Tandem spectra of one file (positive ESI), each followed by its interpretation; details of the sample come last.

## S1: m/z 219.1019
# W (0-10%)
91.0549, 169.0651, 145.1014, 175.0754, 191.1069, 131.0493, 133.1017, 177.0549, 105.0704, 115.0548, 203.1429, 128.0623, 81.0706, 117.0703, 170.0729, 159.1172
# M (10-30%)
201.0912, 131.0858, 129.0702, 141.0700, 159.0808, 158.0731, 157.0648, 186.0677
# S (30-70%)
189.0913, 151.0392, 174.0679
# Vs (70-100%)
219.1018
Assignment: Ion formula C13H15O3+; adduct and structure open. Collision energy 27.5.
Fragment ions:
81.0706 C6H9+ loss of C7H6O3
91.0549 C7H7+ loss of C6H8O3
105.0704 C8H9+ loss of C5H6O3
115.0548 C9H7+ loss of C4H8O3
117.0703 C9H9+ loss of C4H6O3
129.0702 C10H9+ loss of C3H6O3
131.0493 C9H7O+ loss of C4H8O2
131.0858 C10H11+ loss of C3H4O3
133.1017 C10H13+ loss of C3H2O3
141.0700 C11H9+ loss of C2H6O3
145.1014 C11H13+ loss of C2H2O3
151.0392 C8H7O3+ loss of C5H8
157.0648 C11H9O+ loss of C2H6O2
158.0731 C11H10O+•
159.0808 C11H11O+ loss of C2H4O2
169.0651 C12H9O+ loss of CH6O2
174.0679 C11H10O2+•
175.0754 C11H11O2+ loss of C2H4O
177.0549 C10H9O3+ loss of C3H6
186.0677 C12H10O2+•
189.0913 C12H13O2+ loss of CH2O
191.1069 C12H15O2+ loss of CO
201.0912 C13H13O2+ loss of H2O
219.1018 precursor

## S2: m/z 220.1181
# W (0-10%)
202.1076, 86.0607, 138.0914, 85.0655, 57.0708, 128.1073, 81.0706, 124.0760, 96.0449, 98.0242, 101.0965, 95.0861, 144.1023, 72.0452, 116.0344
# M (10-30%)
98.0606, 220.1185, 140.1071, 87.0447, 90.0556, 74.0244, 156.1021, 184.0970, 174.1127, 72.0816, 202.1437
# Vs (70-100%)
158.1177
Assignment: C9H18NO5+; most likely C9H17NO5 as [M+H]+. No structure assigned. Collision energy 27.5.
Fragment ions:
57.0708 C4H9+ loss of C5H9NO5
72.0816 C4H10N+ loss of C5H8O5
74.0244 C2H4NO2+ loss of C7H14O3
81.0706 C6H9+ loss of C3H9NO5
85.0655 C5H9O+ loss of C4H9NO4
86.0607 C4H8NO+ loss of C5H10O4
87.0447 C4H7O2+ loss of C5H11NO3
90.0556 C3H8NO2+ loss of C6H10O3
98.0606 C5H8NO+ loss of C4H10O4
124.0760 C7H10NO+ loss of C2H8O4
128.1073 C7H14NO+ loss of C2H4O4
138.0914 C8H12NO+ loss of CH6O4
140.1071 C8H14NO+ loss of CH4O4
156.1021 C8H14NO2+ loss of CH2O2 + H2O
158.1177 C8H16NO2+ loss of CH2O3
174.1127 C8H16NO3+ loss of CH2O2
184.0970 C9H14NO3+ loss of 2 H2O
202.1076 C9H16NO4+ loss of H2O
220.1185 precursor
Structure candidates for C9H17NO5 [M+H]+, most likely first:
pantothenic acid, CC(C)(CO)C(O)C(=O)NCCC(=O)O, p=0.25
not listed, p=0.75

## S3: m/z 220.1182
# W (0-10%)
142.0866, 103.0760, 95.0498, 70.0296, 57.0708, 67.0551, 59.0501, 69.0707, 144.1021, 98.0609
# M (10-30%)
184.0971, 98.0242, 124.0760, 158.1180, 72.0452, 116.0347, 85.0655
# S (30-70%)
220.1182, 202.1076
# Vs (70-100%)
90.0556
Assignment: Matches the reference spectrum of pantothenic acid. Formula C9H17NO5, ion [M+H]+, structure CC(C)(CO)C(O)C(=O)NCCC(=O)O. Belongs to Organic oxygen compounds > Organooxygen compounds. Collision energy 27.5.
Fragment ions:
57.0708 C4H9+ loss of C5H9NO5
59.0501 C3H7O+ loss of C6H11NO4
67.0551 C5H7+ loss of C4H11NO5
69.0707 C5H9+ loss of C4H9NO5
70.0296 C3H4NO+ loss of C6H14O4
72.0452 C3H6NO+ loss of C6H12O4
85.0655 C5H9O+ loss of C4H9NO4
90.0556 C3H8NO2+ loss of C6H10O3
95.0498 C6H7O+ loss of C3H11NO4
98.0242 C4H4NO2+ loss of C5H14O3
103.0760 C5H11O2+ (piece *C(O)C(C)(C)CO)
116.0347 C4H6NO3+ (piece *C(=O)NCCC(=O)O)
124.0760 C7H10NO+ loss of C2H8O4
142.0866 C7H12NO2+ loss of C2H6O3
184.0971 C9H14NO3+ loss of 2 H2O
202.1076 C9H16NO4+ loss of H2O
220.1182 precursor

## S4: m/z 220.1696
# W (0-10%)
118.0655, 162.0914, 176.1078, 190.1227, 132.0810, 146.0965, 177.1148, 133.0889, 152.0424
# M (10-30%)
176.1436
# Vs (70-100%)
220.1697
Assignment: C14H22NO+; most likely C14H21NO as [M+H]+. No structure assigned. Collision energy 27.5.
Fragment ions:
118.0655 C8H8N+ loss of C6H14O
132.0810 C9H10N+ loss of C5H12O
146.0965 C10H12N+ loss of C4H10O
162.0914 C10H12NO+ loss of C4H10
176.1078 C11H14NO+ loss of C3H8
176.1436 C12H18N+ loss of C2H4O
190.1227 C12H16NO+ loss of C2H6
220.1697 precursor
Structure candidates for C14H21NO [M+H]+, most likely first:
4-(4-butylphenyl)morpholine, CCCCc1ccc(N2CCOCC2)cc1, p=0.14
4-[4-(2-methylpropyl)phenyl]morpholine, CC(C)Cc1ccc(N2CCOCC2)cc1, p=0.05
4-[3-(2-methylpropyl)phenyl]morpholine, CC(C)Cc1cccc(N2CCOCC2)c1, p=0.04
not listed, p=0.77

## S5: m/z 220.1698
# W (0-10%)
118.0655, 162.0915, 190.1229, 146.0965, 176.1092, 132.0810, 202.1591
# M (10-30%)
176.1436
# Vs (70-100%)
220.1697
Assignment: C14H22NO+; most likely C14H21NO as [M+H]+. No structure assigned. Collision energy 27.5.
Fragment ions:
118.0655 C8H8N+ loss of C6H14O
132.0810 C9H10N+ loss of C5H12O
146.0965 C10H12N+ loss of C4H10O
162.0915 C10H12NO+ loss of C4H10
176.1436 C12H18N+ loss of C2H4O
190.1229 C12H16NO+ loss of C2H6
220.1697 precursor
Structure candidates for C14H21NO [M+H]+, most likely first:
4-(4-butylphenyl)morpholine, CCCCc1ccc(N2CCOCC2)cc1, p=0.14
4-[4-(2-methylpropyl)phenyl]morpholine, CC(C)Cc1ccc(N2CCOCC2)cc1, p=0.05
4-[3-(2-methylpropyl)phenyl]morpholine, CC(C)Cc1cccc(N2CCOCC2)c1, p=0.04
not listed, p=0.77

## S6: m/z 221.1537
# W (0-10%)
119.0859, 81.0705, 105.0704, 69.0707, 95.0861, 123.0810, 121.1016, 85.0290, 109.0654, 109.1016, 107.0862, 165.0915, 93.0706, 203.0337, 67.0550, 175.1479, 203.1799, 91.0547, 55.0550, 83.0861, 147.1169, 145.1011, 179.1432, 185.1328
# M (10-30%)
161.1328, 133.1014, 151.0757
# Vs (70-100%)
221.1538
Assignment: Ion formula C14H21O2+; adduct and structure open. Collision energy 27.5.
Fragment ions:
55.0550 C4H7+ loss of C10H14O2
67.0550 C5H7+ loss of C9H14O2
69.0707 C5H9+ loss of C9H12O2
81.0705 C6H9+ loss of C8H12O2
83.0861 C6H11+ loss of C8H10O2
85.0290 C4H5O2+ loss of C10H16
91.0547 C7H7+ loss of C7H14O2
93.0706 C7H9+ loss of C7H12O2
95.0861 C7H11+ loss of C7H10O2
105.0704 C8H9+ loss of C6H12O2
107.0862 C8H11+ loss of C6H10O2
109.0654 C7H9O+ loss of C7H12O
109.1016 C8H13+ loss of C6H8O2
119.0859 C9H11+ loss of C5H10O2
121.1016 C9H13+ loss of C5H8O2
123.0810 C8H11O+ loss of C6H10O
133.1014 C10H13+ loss of C4H8O2
145.1011 C11H13+ loss of C3H8O2
147.1169 C11H15+ loss of C3H6O2
151.0757 C9H11O2+ loss of C5H10
161.1328 C12H17+ loss of C2H4O2
165.0915 C10H13O2+ loss of C4H8
175.1479 C13H19+ loss of CH2O2
179.1432 C12H19O+ loss of C2H2O
185.1328 C14H17+ loss of 2 H2O
221.1538 precursor

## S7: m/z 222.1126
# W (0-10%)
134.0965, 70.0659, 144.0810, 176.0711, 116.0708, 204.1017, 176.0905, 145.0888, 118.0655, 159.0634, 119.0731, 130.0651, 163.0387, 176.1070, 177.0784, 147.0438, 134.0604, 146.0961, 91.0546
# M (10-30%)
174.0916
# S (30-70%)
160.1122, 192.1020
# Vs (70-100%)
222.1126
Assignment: Ion formula C12H16NO3+; adduct and structure open. Collision energy 27.5.
Fragment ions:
70.0659 C4H8N+ loss of C8H8O3
116.0708 C5H10NO2+ loss of C7H6O
118.0655 C8H8N+ loss of C4H8O3
130.0651 C9H8N+ loss of C3H8O3
134.0965 C9H12N+ loss of C3H4O3
144.0810 C10H10N+ loss of C2H6O3
147.0438 C9H7O2+ loss of C3H9NO
160.1122 C11H14N+ loss of CH2O3
163.0387 C9H7O3+ loss of C3H9N
174.0916 C11H12NO+ loss of CH4O2
176.0711 C10H10NO2+ loss of C2H6O
176.1070 C11H14NO+ loss of CH2O2
192.1020 C11H14NO2+ loss of CH2O
204.1017 C12H14NO2+ loss of H2O
222.1126 precursor

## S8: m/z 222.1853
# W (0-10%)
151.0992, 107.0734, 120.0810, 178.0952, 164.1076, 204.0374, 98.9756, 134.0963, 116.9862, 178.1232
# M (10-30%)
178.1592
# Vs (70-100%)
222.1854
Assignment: C14H24NO+; most likely C14H23NO as [M+H]+. No structure assigned. Collision energy 27.5.
Fragment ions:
107.0734 C7H9N+•
120.0810 C8H10N+ loss of C6H14O
134.0963 C9H12N+ loss of C5H12O
151.0992 C9H13NO+•
164.1076 C10H14NO+ loss of C4H10
178.1592 C12H20N+ loss of C2H4O
222.1854 precursor

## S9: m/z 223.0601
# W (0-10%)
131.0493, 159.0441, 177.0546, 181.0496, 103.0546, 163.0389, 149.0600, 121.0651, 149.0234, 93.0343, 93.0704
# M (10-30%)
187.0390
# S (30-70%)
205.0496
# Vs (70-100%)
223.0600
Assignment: C11H11O5+; most likely C11H10O5 as [M+H]+. No structure assigned. Collision energy 27.5.
Fragment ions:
103.0546 C8H7+ loss of C3H4O5
121.0651 C8H9O+ loss of C3H2O4
131.0493 C9H7O+ loss of C2H4O4
149.0234 C8H5O3+ loss of C3H6O2
149.0600 C9H9O2+ loss of C2H2O3
159.0441 C10H7O2+ loss of CH2O2 + H2O
163.0389 C9H7O3+ loss of C2H4O2
177.0546 C10H9O3+ loss of CH2O2
181.0496 C9H9O4+ loss of C2H2O
187.0390 C11H7O3+ loss of 2 H2O
205.0496 C11H9O4+ loss of H2O
223.0600 precursor
Structure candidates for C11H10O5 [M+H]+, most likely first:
Ochratoxin beta, CC1Cc2ccc(C(=O)O)c(O)c2C(=O)O1, p=0.12
2-Succinylbenzoate, O=C(O)CCC(=O)c1ccccc1C(=O)O, p=0.06
CC1(O)Cc2c(C(=O)O)ccc(C(=O)O)c21, p=0.04
2-hydroxy-4-prop-2-enylbenzene-1,3-dicarboxylic acid, C=CCc1ccc(C(=O)O)c(O)c1C(=O)O, p=0.03
5-hydroxy-2,3-dihydro-1H-indene-4,6-dicarboxylic acid, O=C(O)c1cc2c(c(C(=O)O)c1O)CCC2, p=0.03
not listed, p=0.72

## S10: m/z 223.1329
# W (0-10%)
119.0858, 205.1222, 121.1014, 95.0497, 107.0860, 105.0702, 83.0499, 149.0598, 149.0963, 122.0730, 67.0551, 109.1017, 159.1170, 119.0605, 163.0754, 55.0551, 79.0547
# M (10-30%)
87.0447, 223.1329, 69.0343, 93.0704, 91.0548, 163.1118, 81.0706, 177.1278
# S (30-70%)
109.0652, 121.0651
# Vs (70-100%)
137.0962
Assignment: C13H19O3+; most likely C13H18O3 as [M+H]+. No structure assigned. Collision energy 27.5.
Fragment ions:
55.0551 C4H7+ loss of C9H12O3
67.0551 C5H7+ loss of C8H12O3
69.0343 C4H5O+ loss of C9H14O2
79.0547 C6H7+ loss of C7H12O3
81.0706 C6H9+ loss of C7H10O3
83.0499 C5H7O+ loss of C8H12O2
87.0447 C4H7O2+ loss of C9H12O
91.0548 C7H7+ loss of C6H12O3
93.0704 C7H9+ loss of C6H10O3
95.0497 C6H7O+ loss of C7H12O2
105.0702 C8H9+ loss of C5H10O3
107.0860 C8H11+ loss of C5H8O3
109.0652 C7H9O+ loss of C6H10O2
109.1017 C8H13+ loss of C5H6O3
119.0858 C9H11+ loss of C4H8O3
121.0651 C8H9O+ loss of C5H10O2
121.1014 C9H13+ loss of C4H6O3
137.0962 C9H13O+ loss of C4H6O2
149.0598 C9H9O2+ loss of C4H10O
149.0963 C10H13O+ loss of C3H6O2
159.1170 C12H15+ loss of CH2O2 + H2O
163.0754 C10H11O2+ loss of C3H8O
163.1118 C11H15O+ loss of C2H4O2
177.1278 C12H17O+ loss of CH2O2
205.1222 C13H17O2+ loss of H2O
223.1329 precursor

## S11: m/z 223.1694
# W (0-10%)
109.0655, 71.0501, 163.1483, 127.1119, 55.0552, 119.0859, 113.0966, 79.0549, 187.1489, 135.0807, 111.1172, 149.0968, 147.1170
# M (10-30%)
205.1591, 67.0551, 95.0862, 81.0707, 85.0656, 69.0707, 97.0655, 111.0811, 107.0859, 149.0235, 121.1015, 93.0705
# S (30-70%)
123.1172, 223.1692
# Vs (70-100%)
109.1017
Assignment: Ion formula C14H23O2+; adduct and structure open. Collision energy 27.5.
Fragment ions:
55.0552 C4H7+ loss of C10H16O2
67.0551 C5H7+ loss of C9H16O2
69.0707 C5H9+ loss of C9H14O2
71.0501 C4H7O+ loss of C10H16O
79.0549 C6H7+ loss of C8H16O2
81.0707 C6H9+ loss of C8H14O2
85.0656 C5H9O+ loss of C9H14O
93.0705 C7H9+ loss of C7H14O2
95.0862 C7H11+ loss of C7H12O2
97.0655 C6H9O+ loss of C8H14O
107.0859 C8H11+ loss of C6H12O2
109.0655 C7H9O+ loss of C7H14O
109.1017 C8H13+ loss of C6H10O2
111.0811 C7H11O+ loss of C7H12O
111.1172 C8H15+ loss of C6H8O2
113.0966 C7H13O+ loss of C7H10O
119.0859 C9H11+ loss of C5H12O2
121.1015 C9H13+ loss of C5H10O2
123.1172 C9H15+ loss of C5H8O2
127.1119 C8H15O+ loss of C6H8O
135.0807 C9H11O+ loss of C5H12O
147.1170 C11H15+ loss of C3H8O2
149.0968 C10H13O+ loss of C4H10O
163.1483 C12H19+ loss of C2H4O2
187.1489 C14H19+ loss of 2 H2O
205.1591 C14H21O+ loss of H2O
223.1692 precursor

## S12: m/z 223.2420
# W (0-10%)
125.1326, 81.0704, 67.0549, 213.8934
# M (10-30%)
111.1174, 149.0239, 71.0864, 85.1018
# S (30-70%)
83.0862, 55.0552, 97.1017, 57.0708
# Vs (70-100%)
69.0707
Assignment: Ion formula C16H31+; adduct and structure open. Collision energy 27.5.
Fragment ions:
55.0552 C4H7+ loss of C12H24
57.0708 C4H9+ loss of C12H22
69.0707 C5H9+ loss of C11H22
71.0864 C5H11+ loss of C11H20
81.0704 C6H9+ loss of C10H22
83.0862 C6H11+ loss of C10H20
85.1018 C6H13+ loss of C10H18
97.1017 C7H13+ loss of C9H18
111.1174 C8H15+ loss of C8H16
125.1326 C9H17+ loss of C7H14

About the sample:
Species named by the depositors: Pleuropterus multiflorus
Acquired on: Q Exactive
Title: Reference metabolome of Pleuropterus multiflorus, several tissues, redundant spectra removed
